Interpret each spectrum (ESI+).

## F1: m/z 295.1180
[193.050, 0.66](C10H9O4+)  [193.087, 0.04](C11H13O3+)  [203.071, 0.14](C12H11O3+ loss of C3H8O3)  [211.060, 0.12](C10H11O5+ loss of C5H8O)  [221.081, 0.12](C12H13O4+ loss of C3H6O2)
[237.076, 0.08](C12H13O5+ loss of C3H6O)  [245.081, 0.09](C14H13O4+ loss of CH6O2)  [263.092, 0.36](C14H15O5+ loss of CH4O)  [277.108, 0.04](C15H17O5+ loss of H2O)  [295.118, 1.00](C15H19O6+ (precursor))
Result: Likely formula C15H18O6 ([M+H]+, ion C15H19O6+). Confidence 0.84. RT = 7.8 min.
Candidates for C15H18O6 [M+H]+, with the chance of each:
  Erinaceolactone G, COC(=O)CC(C)Cc1c(OC)cc2c(c1O)COC2=O (0.18)
  COc1cc(O)c2c(c1)C1OC(C)(OC)CC1(O)CC2=O (0.03)
  something else (0.79)

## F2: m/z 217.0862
[107.049, 0.03](C7H7O+)  [143.085, 0.05](C11H11+ loss of C2H2O3)  [145.065, 0.11](C10H9O+ loss of C3H4O2)  [147.081, 0.40](C10H11O+ loss of C3H2O2)  [149.060, 0.11](C9H9O2+ loss of C4H4O)
[157.065, 0.23](C11H9O+ loss of C2H4O2)  [171.081, 0.37](C12H11O+ loss of CH2O2)  [175.076, 0.27](C11H11O2+ loss of C2H2O)  [199.076, 0.62](C13H11O2+ loss of H2O)  [217.086, 1.00](C13H13O3+ (precursor))
Result: Likely formula C13H12O3 ([M+H]+, ion C13H13O3+). Confidence 0.86. RT = 7.3 min

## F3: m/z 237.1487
[81.070, 0.16](C6H9+)  [83.049, 0.15]  [101.023, 0.11]  [111.044, 1.00](C6H7O2+)  [119.086, 0.16](C9H11+)
[121.101, 0.24](C9H13+)  [159.117, 0.20](C12H15+ loss of C2H6O3)  [179.107, 0.08](C11H15O2+ loss of C3H6O)  [219.138, 0.18](C14H19O2+ loss of H2O)  [237.149, 0.16](C14H21O3+ (precursor))
Result: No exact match. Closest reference: 7-methylidene-10-oxo-4-propan-2-ylundec-5-enoic acid, C=C(C=CC(CCC(=O)O)C(C)C)CCC(C)=O ([M+H]+ 253.1798), shifted by -16.0313 (-CH4). That gives C14H20O3 ([M+H]+). The link is tentative. RT = 7.0 min

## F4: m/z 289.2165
[90.977, 0.45]  [109.101, 0.22](C8H13+)  [133.102, 0.20](C10H13+)  [173.133, 1.00](C13H17+)  [175.148, 0.45](C13H19+)
[185.133, 0.22](C14H17+)  [197.132, 0.20]  [199.148, 0.31](C15H19+ loss of C4H10O2)  [220.935, 0.21]  [243.211, 0.24](C18H27+ loss of CH2O2)
Result: Composition C19H29O2+; not identified further. Confidence 1.00. RT = 9.4 min

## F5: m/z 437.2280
[103.038, 0.02](C4H7O3+)  [139.074, 0.01](C6H12NaO2+)  [146.982, 0.12](C2H5NaO4P+)  [157.084, 0.15](C6H14NaO3+)  [219.039, 0.08](C6H13NaO5P+)
[221.056, 0.10](C6H15NaO5P+)  [237.050, 0.12](C6H15NaO6P+)  [321.144, 0.03](C12H27NaO6P+)  [337.139, 0.25](C12H27NaO7P+)  [437.228, 1.00](C18H39NaO8P+ (precursor))
Result: Likely formula C18H39O8P ([M+Na]+, ion C18H39NaO8P+). Class: Organic phosphoric acids and derivatives. Confidence 0.97. RT = 9.0 min.
Candidates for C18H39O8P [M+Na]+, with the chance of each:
  bis(2-butoxyethyl) 2-(4-hydroxybutoxy)ethyl phosphate, CCCCOCCOP(=O)(OCCOCCCC)OCCOCCCCO (0.36)
  bis(2-butoxyethyl) 2-(3-hydroxybutoxy)ethyl phosphate, CCCCOCCOP(=O)(OCCOCCCC)OCCOCCC(C)O (0.25)
  bis(2-butoxyethyl) 2-(2-hydroxybutoxy)ethyl phosphate, CCCCOCCOP(=O)(OCCOCCCC)OCCOCC(O)CC (in silico) (0.04)
  something else (0.35)

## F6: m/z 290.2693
[83.086, 0.02](C6H11+)  [88.076, 0.05](C4H10NO+)  [95.086, 0.02](C7H11+)  [118.087, 0.04](C5H12NO2+)  [122.081, 0.06](C4H12NO3+)
[242.248, 0.36](C15H32NO+ loss of CH4O2)  [272.260, 0.03](C16H34NO2+ loss of H2O)  [290.270, 1.00](C16H36NO3+ (precursor))
Result: Likely formula C16H35NO3 ([M+H]+, ion C16H36NO3+). Confidence 0.80. RT = 9.2 min.
Candidates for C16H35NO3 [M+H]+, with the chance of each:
  N,N-bis(2-hydroxyethyl)dodecan-1-amine oxide, CCCCCCCCCCCC[N+]([O-])(CCO)CCO (0.46)
  something else (0.54)

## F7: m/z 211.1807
[82.065, 0.13](C5H8N+)  [85.101, 0.04]  [102.128, 1.00](C6H16N+)  [110.060, 0.06](C6H8NO+)  [211.181, 0.20](C12H23N2O+ (precursor))
Result: Composition C12H23N2O+; not identified further. Confidence 1.00. RT = 7.5 min

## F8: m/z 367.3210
[83.086, 0.18](C6H11+)  [95.086, 0.36](C7H11+)  [107.086, 0.32](C8H11+)  [109.101, 0.82](C8H13+)  [121.101, 0.33](C9H13+)
[123.117, 0.36](C9H15+)  [135.117, 0.35](C10H15+)  [149.133, 1.00](C11H17+)  [151.149, 0.17](C11H19+)  [191.180, 0.73](C14H23+)
Result: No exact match. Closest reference: FA 20:2 ([M+H]+ 309.2788), shifted by +58.0419 (+C3H6O). Formula C23H42O3, [M+H]+. Treat the relationship as a lead only. RT = 11.1 min

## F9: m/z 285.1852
[95.086, 0.04]  [109.101, 0.05](C8H13+)  [155.086, 0.09](C12H11+)  [169.102, 0.04]  [197.133, 1.00](C15H17+ loss of C4H8O2)
[239.180, 0.78](C18H23+ loss of CH2O2)  [285.185, 0.27](C19H25O2+ (precursor))
Result: Composition C19H25O2+; not identified further. Confidence 1.00. RT = 9.9 min

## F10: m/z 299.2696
[81.070, 0.09](C6H9+)  [85.065, 0.09](C5H9O+)  [88.112, 0.16](C5H14N+)  [102.128, 0.18](C6H16N+)  [170.154, 0.62](C10H20NO+)
[184.170, 0.61](C11H22NO+)  [198.149, 1.00](C11H20NO2+)  [211.181, 0.08](C12H23N2O+ loss of C5H12O)  [212.165, 1.00](C12H22NO2+ loss of C5H13N)  [299.271, 0.44](C17H35N2O2+ (precursor))
Result: Likely formula C17H34N2O2 ([M+H]+, ion C17H35N2O2+). Confidence 0.99. RT = 9.0 min.
Candidates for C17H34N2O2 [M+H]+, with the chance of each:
  CCCCCCNC(=O)CCCCC(=O)NCCCCC (in silico) (0.19)
  something else (0.81)

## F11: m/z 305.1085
[114.961, 0.19](H4O3PS+)  [153.102, 0.51]  [169.080, 1.00](C8H13N2S+)  [305.109, 0.53](C12H22N2O3PS+ (precursor))
Result: C12H21N2O3PS, seen as [M+H]+; assigned to diazinon, CCOP(=S)(OCC)Oc1cc(C)nc(C(C)C)n1. Class: Carboxylic acids and derivatives. Confidence 0.93. RT = 10.3 min.
Candidates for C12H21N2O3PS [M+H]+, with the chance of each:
  diazinon, CCOP(=S)(OCC)Oc1cc(C)nc(C(C)C)n1 (0.93)
  something else (0.07)

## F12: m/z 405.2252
[81.070, 0.04](C6H9+)  [95.086, 0.05](C7H11+)  [109.101, 0.04](C8H13+)  [137.058, 0.04](C6H10NaO2+)  [137.095, 0.03]
[193.084, 0.03](C9H14NaO3+)  [221.079, 0.41](C10H14NaO4+)  [238.081, 0.09]  [239.089, 0.17](C10H16NaO5+)  [405.223, 1.00](C21H34NaO6+ (precursor))
Result: Likely formula C21H34O6 ([M+Na]+, ion C21H34NaO6+). Confidence 0.92. RT = 9.8 min

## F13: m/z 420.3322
[83.086, 0.15](C6H11+)  [89.060, 0.26]  [95.086, 0.21](C7H11+)  [107.086, 0.28](C8H11+)  [109.101, 0.17](C8H13+)
[121.101, 0.23](C9H13+)  [133.086, 0.15]  [135.117, 1.00](C10H15+)  [191.180, 0.47](C14H23+)  [195.123, 0.64](C8H19O5+)
Result: Likely formula C22H42O6 ([M+NH4]+, ion C22H46NO6+). Confidence 0.91. RT = 9.7 min

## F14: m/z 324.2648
[96.081, 0.10](C6H10N+)  [113.107, 0.21](C6H13N2+)  [114.092, 1.00](C6H12NO+)  [208.181, 0.09](C12H22N3+)  [209.165, 0.48](C12H21N2O+)
[226.192, 0.38](C12H24N3O+ loss of C6H10O)  [324.265, 0.32](C18H34N3O2+ (precursor))
Result: Likely formula C18H33N3O2 ([M+H]+, ion C18H34N3O2+). Confidence 0.76. RT = 7.0 min.
Candidates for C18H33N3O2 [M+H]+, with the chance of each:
  CCCCCC(=O)NCCCCCC(=O)NCCCCCC#N (in silico) (0.10)
  something else (0.90)

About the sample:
Source given for the study: environmental samples
MS platform: Q Exactive
Material: aerosol filter extract
Data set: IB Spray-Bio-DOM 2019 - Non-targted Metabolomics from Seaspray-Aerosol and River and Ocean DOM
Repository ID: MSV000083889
